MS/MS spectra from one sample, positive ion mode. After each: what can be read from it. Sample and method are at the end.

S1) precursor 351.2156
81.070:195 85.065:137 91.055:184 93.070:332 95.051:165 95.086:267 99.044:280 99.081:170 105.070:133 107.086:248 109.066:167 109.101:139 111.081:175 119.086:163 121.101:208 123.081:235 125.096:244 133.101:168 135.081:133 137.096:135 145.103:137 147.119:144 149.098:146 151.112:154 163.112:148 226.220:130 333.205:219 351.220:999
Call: No annotation. It comes off at 4.3 min.

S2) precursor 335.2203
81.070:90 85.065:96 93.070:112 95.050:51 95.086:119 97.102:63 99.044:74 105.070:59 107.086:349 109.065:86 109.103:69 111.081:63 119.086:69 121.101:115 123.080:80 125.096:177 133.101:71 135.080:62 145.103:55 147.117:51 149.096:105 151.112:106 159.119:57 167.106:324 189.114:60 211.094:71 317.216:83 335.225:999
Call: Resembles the [M+H-H2O]+ spectrum of FA 18:3;O2 (m/z 293.2111); the precursor differs by +C2H2O. That gives C20H31O4+. The link is tentative. It comes off at 4.4 min.
Peak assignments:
  81.070 C6H9+
  85.065 C5H9O+
  93.070 C7H9+
  95.050 C6H7O+
  95.086 C7H11+
  97.102 C7H13+
  99.044 C5H7O2+
  105.070 C8H9+
  107.086 C8H11+
  109.065 C7H9O+
  111.081 C7H11O+
  119.086 C9H11+
  133.101 C10H13+
  147.117 C11H15+
  151.112 C10H15O+
  167.106 C10H15O2+
  335.225 precursor

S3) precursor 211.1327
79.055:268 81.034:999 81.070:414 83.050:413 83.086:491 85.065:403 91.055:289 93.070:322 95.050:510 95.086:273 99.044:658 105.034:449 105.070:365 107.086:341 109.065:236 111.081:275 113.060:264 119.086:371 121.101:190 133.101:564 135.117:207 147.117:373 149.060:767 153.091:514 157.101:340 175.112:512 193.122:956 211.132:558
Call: C12H19O3+; most likely C12H18O3 as [M+H]+. No structure assigned. (p = 0.94). It comes off at 4.1 min.
Peak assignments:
  79.055 C6H7+
  81.034 C5H5O+
  81.070 C6H9+
  83.050 C5H7O+
  83.086 C6H11+
  85.065 C5H9O+
  91.055 C7H7+
  93.070 C7H9+
  95.050 C6H7O+
  95.086 C7H11+
  99.044 C5H7O2+
  105.034 C7H5O+
  105.070 C8H9+
  107.086 C8H11+
  109.065 C7H9O+
  111.081 C7H11O+
  113.060 C6H9O2+
  119.086 C9H11+
  133.101 C10H13+
  135.117 C10H15+
  147.117 C11H15+
  149.060 C9H9O2+
  153.091 C9H13O2+
  157.101 C12H13+
  175.112 C12H15O+
  193.122 C12H17O2+
  211.132 precursor

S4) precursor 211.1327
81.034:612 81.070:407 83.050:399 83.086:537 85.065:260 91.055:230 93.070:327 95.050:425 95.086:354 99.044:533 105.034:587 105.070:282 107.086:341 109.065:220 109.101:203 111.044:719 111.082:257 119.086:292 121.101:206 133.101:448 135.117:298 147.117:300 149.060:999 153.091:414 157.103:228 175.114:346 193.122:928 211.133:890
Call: Composition C12H19O3+; not identified further. (p = 1.00). It comes off at 4.2 min.
Peak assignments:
  81.034 C5H5O+
  81.070 C6H9+
  83.050 C5H7O+
  83.086 C6H11+
  85.065 C5H9O+
  91.055 C7H7+
  93.070 C7H9+
  95.050 C6H7O+
  95.086 C7H11+
  99.044 C5H7O2+
  105.034 C7H5O+
  105.070 C8H9+
  107.086 C8H11+
  109.065 C7H9O+
  109.101 C8H13+
  111.044 C6H7O2+
  119.086 C9H11+
  133.101 C10H13+
  135.117 C10H15+
  147.117 C11H15+
  149.060 C9H9O2+
  153.091 C9H13O2+
  193.122 C12H17O2+
  211.133 precursor

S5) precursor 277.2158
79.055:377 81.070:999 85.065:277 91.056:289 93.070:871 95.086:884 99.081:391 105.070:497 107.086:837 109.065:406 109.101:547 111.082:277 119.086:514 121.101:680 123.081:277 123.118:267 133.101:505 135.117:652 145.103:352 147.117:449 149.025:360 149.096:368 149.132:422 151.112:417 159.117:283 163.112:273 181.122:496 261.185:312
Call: No confident match or formula. It comes off at 5.0 min.

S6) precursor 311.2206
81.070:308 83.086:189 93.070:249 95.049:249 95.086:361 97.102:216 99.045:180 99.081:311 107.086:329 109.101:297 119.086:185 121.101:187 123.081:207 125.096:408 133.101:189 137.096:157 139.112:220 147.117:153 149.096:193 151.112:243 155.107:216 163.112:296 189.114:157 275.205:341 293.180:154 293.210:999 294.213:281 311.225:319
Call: Composition C18H31O4+; not identified further. (p = 1.00). It comes off at 4.1 min.
Peak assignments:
  81.070 C6H9+
  83.086 C6H11+
  93.070 C7H9+
  95.049 C6H7O+
  95.086 C7H11+
  97.102 C7H13+
  99.081 C6H11O+
  107.086 C8H11+
  109.101 C8H13+
  119.086 C9H11+
  133.101 C10H13+
  137.096 C9H13O+
  139.112 C9H15O+
  147.117 C11H15+
  151.112 C10H15O+
  155.107 C9H15O2+
  163.112 C11H15O+
  293.210 C18H29O3+
  311.225 precursor

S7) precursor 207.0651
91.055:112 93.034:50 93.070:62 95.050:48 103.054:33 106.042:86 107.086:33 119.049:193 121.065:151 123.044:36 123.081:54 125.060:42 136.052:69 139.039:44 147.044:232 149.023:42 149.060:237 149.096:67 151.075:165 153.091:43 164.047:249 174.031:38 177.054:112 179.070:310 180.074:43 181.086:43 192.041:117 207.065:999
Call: Composition C11H11O4+; not identified further. (p = 1.00). It comes off at 4.0 min.
Peak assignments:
  91.055 C7H7+
  93.034 C6H5O+
  93.070 C7H9+
  95.050 C6H7O+
  103.054 C8H7+
  106.042 C7H6O+•
  107.086 C8H11+
  119.049 C8H7O+
  121.065 C8H9O+
  123.044 C7H7O2+
  125.060 C7H9O2+
  136.052 C8H8O2+•
  139.039 C7H7O3+
  147.044 C9H7O2+
  149.023 C8H5O3+
  149.060 C9H9O2+
  151.075 C9H11O2+
  164.047 C9H8O3+•
  174.031 C10H6O3+•
  177.054 C10H9O3+
  179.070 C10H11O3+
  192.041 C10H8O4+•
  207.065 precursor

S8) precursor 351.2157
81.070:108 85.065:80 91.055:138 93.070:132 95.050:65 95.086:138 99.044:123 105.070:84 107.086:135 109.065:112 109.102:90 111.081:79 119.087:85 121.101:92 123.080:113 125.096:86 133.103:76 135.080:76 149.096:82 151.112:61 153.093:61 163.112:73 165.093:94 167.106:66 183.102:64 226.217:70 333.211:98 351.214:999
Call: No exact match. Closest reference: FA 18:3;O2 ([M+H-H2O]+ 293.2111), shifted by +58.0055 (+C2H2O2). That gives C20H31O5+. Treat the relationship as a lead only. It comes off at 4.2 min.
Peak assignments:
  81.070 C6H9+
  85.065 C5H9O+
  91.055 C7H7+
  93.070 C7H9+
  95.050 C6H7O+
  95.086 C7H11+
  105.070 C8H9+
  107.086 C8H11+
  109.065 C7H9O+
  109.102 C8H13+
  111.081 C7H11O+
  151.112 C10H15O+
  163.112 C11H15O+
  167.106 C10H15O2+
  183.102 C10H15O3+
  351.214 precursor

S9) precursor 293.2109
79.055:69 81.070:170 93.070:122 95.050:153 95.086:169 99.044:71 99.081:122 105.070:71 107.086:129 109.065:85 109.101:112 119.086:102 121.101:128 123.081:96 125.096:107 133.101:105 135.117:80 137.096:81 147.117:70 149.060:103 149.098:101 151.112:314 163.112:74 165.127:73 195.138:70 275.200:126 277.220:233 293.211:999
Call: Composition C18H29O3+; not identified further. Class: Fatty Acyls. (p = 1.00). It comes off at 5.1 min.
Peak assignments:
  79.055 C6H7+
  81.070 C6H9+
  93.070 C7H9+
  95.050 C6H7O+
  95.086 C7H11+
  99.044 C5H7O2+
  99.081 C6H11O+
  105.070 C8H9+
  107.086 C8H11+
  109.065 C7H9O+
  109.101 C8H13+
  119.086 C9H11+
  133.101 C10H13+
  135.117 C10H15+
  137.096 C9H13O+
  147.117 C11H15+
  149.060 C9H9O2+
  151.112 C10H15O+
  163.112 C11H15O+
  165.127 C11H17O+
  195.138 C12H19O2+
  275.200 C18H27O2+
  293.211 precursor

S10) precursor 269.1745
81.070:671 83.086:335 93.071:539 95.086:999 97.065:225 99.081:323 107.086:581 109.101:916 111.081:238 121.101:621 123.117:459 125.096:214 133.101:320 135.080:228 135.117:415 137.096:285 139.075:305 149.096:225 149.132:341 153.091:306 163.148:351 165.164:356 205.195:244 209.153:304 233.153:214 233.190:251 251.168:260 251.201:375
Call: Unassigned. It comes off at 4.7 min.

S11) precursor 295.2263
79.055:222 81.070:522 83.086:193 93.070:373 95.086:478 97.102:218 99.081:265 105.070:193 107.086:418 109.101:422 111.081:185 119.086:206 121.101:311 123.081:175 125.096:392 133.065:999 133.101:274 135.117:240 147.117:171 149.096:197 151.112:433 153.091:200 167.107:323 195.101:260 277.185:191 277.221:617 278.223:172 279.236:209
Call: C18H31O3+; most likely C18H30O3 as [M+H]+. No structure assigned. (p = 0.92). It comes off at 4.8 min.
Peak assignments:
  79.055 C6H7+
  81.070 C6H9+
  83.086 C6H11+
  93.070 C7H9+
  95.086 C7H11+
  97.102 C7H13+
  99.081 C6H11O+
  105.070 C8H9+
  107.086 C8H11+
  109.101 C8H13+
  111.081 C7H11O+
  119.086 C9H11+
  133.065 C9H9O+
  133.101 C10H13+
  135.117 C10H15+
  147.117 C11H15+
  151.112 C10H15O+
  153.091 C9H13O2+
  167.107 C10H15O2+
  195.101 C11H15O3+

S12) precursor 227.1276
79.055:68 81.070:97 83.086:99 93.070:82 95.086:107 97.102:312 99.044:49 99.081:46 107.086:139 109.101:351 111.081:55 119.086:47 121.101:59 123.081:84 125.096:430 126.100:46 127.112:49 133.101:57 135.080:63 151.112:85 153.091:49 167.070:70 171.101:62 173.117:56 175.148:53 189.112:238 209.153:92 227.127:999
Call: Composition C12H19O4+; not identified further. May be an in-source fragment. (p = 0.99). It comes off at 4.1 min.
Peak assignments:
  79.055 C6H7+
  81.070 C6H9+
  83.086 C6H11+
  93.070 C7H9+
  95.086 C7H11+
  97.102 C7H13+
  99.044 C5H7O2+
  99.081 C6H11O+
  107.086 C8H11+
  109.101 C8H13+
  111.081 C7H11O+
  119.086 C9H11+
  127.112 C8H15O+
  133.101 C10H13+
  151.112 C10H15O+
  153.091 C9H13O2+
  167.070 C9H11O3+
  171.101 C9H15O3+
  173.117 C9H17O3+
  189.112 C9H17O4+
  227.127 precursor

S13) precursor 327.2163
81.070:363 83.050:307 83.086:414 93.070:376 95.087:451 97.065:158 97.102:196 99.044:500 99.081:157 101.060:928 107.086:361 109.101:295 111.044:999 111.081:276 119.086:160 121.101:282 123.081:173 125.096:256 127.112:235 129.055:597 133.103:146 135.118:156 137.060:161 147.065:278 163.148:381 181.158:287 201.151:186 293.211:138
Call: Composition C18H31O5+; not identified further. Another ion of the same compound would help confirm this. (p = 0.96). It comes off at 4.9 min.
Peak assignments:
  81.070 C6H9+
  83.050 C5H7O+
  83.086 C6H11+
  93.070 C7H9+
  97.065 C6H9O+
  97.102 C7H13+
  99.044 C5H7O2+
  99.081 C6H11O+
  101.060 C5H9O2+
  107.086 C8H11+
  109.101 C8H13+
  111.044 C6H7O2+
  111.081 C7H11O+
  119.086 C9H11+
  127.112 C8H15O+
  129.055 C6H9O3+
  137.060 C8H9O2+
  147.065 C6H11O4+
  163.148 C12H19+
  181.158 C12H21O+

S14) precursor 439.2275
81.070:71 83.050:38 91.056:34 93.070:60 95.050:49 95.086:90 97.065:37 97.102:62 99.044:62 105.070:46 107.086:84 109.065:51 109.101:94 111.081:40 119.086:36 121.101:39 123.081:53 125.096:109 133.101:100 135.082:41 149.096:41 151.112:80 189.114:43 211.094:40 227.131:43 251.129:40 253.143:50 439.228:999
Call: Best formula C20H31FN6O2S as [M+H]+; not identified further. It comes off at 4.4 min.
Peak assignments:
  81.070 C6H9+
  83.050 C5H7O+
  91.056 C4H8FO+
  95.086 C7H11+
  97.065 C6H9O+
  97.102 C7H13+
  99.044 C5H7O2+
  109.101 C8H13+
  111.081 C7H11O+
  119.086 C9H11+
  133.101 C10H13+
  151.112 C10H15O+
  227.131 C10H16FN4O+
  253.143 C15H22FS+
  439.228 precursor

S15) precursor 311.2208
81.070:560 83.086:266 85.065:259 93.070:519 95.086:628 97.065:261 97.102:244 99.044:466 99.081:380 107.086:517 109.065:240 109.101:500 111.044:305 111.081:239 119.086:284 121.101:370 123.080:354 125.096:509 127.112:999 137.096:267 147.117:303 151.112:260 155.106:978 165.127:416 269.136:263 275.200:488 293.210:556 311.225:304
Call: Composition C18H31O4+; not identified further. (p = 1.00). It comes off at 4.6 min.
Peak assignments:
  81.070 C6H9+
  83.086 C6H11+
  85.065 C5H9O+
  93.070 C7H9+
  95.086 C7H11+
  97.065 C6H9O+
  97.102 C7H13+
  99.044 C5H7O2+
  99.081 C6H11O+
  107.086 C8H11+
  109.065 C7H9O+
  109.101 C8H13+
  111.044 C6H7O2+
  111.081 C7H11O+
  119.086 C9H11+
  127.112 C8H15O+
  137.096 C9H13O+
  147.117 C11H15+
  151.112 C10H15O+
  155.106 C9H15O2+
  165.127 C11H17O+
  275.200 C18H27O2+
  311.225 precursor

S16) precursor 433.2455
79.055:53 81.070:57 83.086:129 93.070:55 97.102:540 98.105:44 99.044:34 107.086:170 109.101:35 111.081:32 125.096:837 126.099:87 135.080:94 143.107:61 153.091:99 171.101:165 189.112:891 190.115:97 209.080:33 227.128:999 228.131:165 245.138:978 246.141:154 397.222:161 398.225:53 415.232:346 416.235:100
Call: Tentative composition C21H37O9+. It comes off at 4.0 min.
Peak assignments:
  79.055 C6H7+
  81.070 C6H9+
  83.086 C6H11+
  93.070 C7H9+
  97.102 C7H13+
  107.086 C8H11+
  143.107 C8H15O2+
  153.091 C9H13O2+
  171.101 C9H15O3+
  189.112 C9H17O4+
  227.128 C12H19O4+
  245.138 C12H21O5+
  397.222 C21H33O7+
  415.232 C21H35O8+

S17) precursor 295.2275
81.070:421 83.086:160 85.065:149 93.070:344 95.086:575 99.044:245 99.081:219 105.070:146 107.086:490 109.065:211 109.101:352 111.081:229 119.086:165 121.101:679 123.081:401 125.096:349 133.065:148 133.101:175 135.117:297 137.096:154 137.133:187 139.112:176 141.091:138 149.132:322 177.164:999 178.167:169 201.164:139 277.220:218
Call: Composition C18H31O3+; not identified further. (p = 1.00). It comes off at 4.5 min.
Peak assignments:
  81.070 C6H9+
  83.086 C6H11+
  85.065 C5H9O+
  93.070 C7H9+
  95.086 C7H11+
  99.044 C5H7O2+
  99.081 C6H11O+
  105.070 C8H9+
  107.086 C8H11+
  109.065 C7H9O+
  109.101 C8H13+
  111.081 C7H11O+
  119.086 C9H11+
  133.065 C9H9O+
  133.101 C10H13+
  135.117 C10H15+
  137.096 C9H13O+
  137.133 C10H17+
  139.112 C9H15O+
  141.091 C8H13O2+
  149.132 C11H17+
  177.164 C13H21+
  201.164 C15H21+

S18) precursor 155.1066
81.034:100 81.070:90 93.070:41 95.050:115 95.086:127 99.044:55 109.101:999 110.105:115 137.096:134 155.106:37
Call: Composition C9H15O2+; not identified further. (p = 1.00). It comes off at 4.1 min.
Peak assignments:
  81.034 C5H5O+
  81.070 C6H9+
  93.070 C7H9+
  95.050 C6H7O+
  95.086 C7H11+
  99.044 C5H7O2+
  109.101 C8H13+
  137.096 C9H13O+
  155.106 precursor

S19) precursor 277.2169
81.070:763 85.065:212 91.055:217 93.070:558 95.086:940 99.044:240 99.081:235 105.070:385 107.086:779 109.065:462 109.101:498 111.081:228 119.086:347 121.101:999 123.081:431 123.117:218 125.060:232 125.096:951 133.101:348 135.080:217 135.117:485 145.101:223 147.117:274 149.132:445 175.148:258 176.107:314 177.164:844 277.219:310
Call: Composition C18H29O2+; not identified further. (p = 1.00). It comes off at 4.5 min.
Peak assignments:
  81.070 C6H9+
  85.065 C5H9O+
  91.055 C7H7+
  93.070 C7H9+
  95.086 C7H11+
  99.044 C5H7O2+
  99.081 C6H11O+
  105.070 C8H9+
  107.086 C8H11+
  109.065 C7H9O+
  109.101 C8H13+
  111.081 C7H11O+
  119.086 C9H11+
  123.117 C9H15+
  125.060 C7H9O2+
  133.101 C10H13+
  135.117 C10H15+
  145.101 C11H13+
  147.117 C11H15+
  149.132 C11H17+
  175.148 C13H19+
  177.164 C13H21+
  277.219 precursor

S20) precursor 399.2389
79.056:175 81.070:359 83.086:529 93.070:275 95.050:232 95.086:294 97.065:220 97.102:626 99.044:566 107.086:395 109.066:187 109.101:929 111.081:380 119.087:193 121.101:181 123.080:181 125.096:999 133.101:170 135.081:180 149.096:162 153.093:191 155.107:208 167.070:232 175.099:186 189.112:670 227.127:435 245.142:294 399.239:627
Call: Composition C21H35O7+; not identified further. (p = 0.94). It comes off at 4.2 min.
Peak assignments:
  81.070 C6H9+
  83.086 C6H11+
  93.070 C7H9+
  95.050 C6H7O+
  95.086 C7H11+
  97.065 C6H9O+
  97.102 C7H13+
  99.044 C5H7O2+
  107.086 C8H11+
  109.101 C8H13+
  111.081 C7H11O+
  133.101 C10H13+
  155.107 C9H15O2+
  167.070 C9H11O3+
  189.112 C9H17O4+
  227.127 C12H19O4+
  399.239 precursor

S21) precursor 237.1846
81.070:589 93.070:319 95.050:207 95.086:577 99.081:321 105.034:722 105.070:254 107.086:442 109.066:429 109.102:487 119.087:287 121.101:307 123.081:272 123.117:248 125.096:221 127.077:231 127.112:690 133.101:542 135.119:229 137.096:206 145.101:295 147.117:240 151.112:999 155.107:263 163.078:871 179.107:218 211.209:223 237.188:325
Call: C15H25O2+; most likely C15H24O2 as [M+H]+. No structure assigned. (p = 0.93). It comes off at 4.6 min.
Peak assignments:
  81.070 C6H9+
  93.070 C7H9+
  95.050 C6H7O+
  95.086 C7H11+
  99.081 C6H11O+
  105.034 C7H5O+
  105.070 C8H9+
  107.086 C8H11+
  109.102 C8H13+
  123.117 C9H15+
  127.112 C8H15O+
  133.101 C10H13+
  137.096 C9H13O+
  147.117 C11H15+
  151.112 C10H15O+
  155.107 C9H15O2+
  179.107 C11H15O2+
Structure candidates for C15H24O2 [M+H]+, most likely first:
  39% Geranyl tiglate, CC=C(C)C(=O)OCC=C(C)CCC=C(C)C
  4% 3,7-dimethylocta-2,4,6-trienyl 3-methylbutanoate, CC(C)=CC=CC(C)=CCOC(=O)CC(C)C
  57% not listed

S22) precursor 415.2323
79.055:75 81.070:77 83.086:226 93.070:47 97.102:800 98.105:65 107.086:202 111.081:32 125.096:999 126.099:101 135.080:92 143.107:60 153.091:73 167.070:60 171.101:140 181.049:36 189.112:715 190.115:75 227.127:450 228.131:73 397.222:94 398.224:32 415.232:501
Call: Composition C21H35O8+; not identified further. (p = 0.94). It comes off at 4.0 min.
Peak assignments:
  79.055 C6H7+
  81.070 C6H9+
  83.086 C6H11+
  93.070 C7H9+
  97.102 C7H13+
  107.086 C8H11+
  143.107 C8H15O2+
  153.091 C9H13O2+
  167.070 C9H11O3+
  171.101 C9H15O3+
  189.112 C9H17O4+
  227.127 C12H19O4+
  397.222 C21H33O7+
  415.232 precursor

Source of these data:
Source given for the study: drinking fountain
Acquired on: Q Exactive
Preparation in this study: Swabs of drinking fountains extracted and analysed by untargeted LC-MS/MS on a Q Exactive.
Setting: public drinking fountain
Material: drinking fountain swab
Title: Wide MS Course Human Habitat Group 5
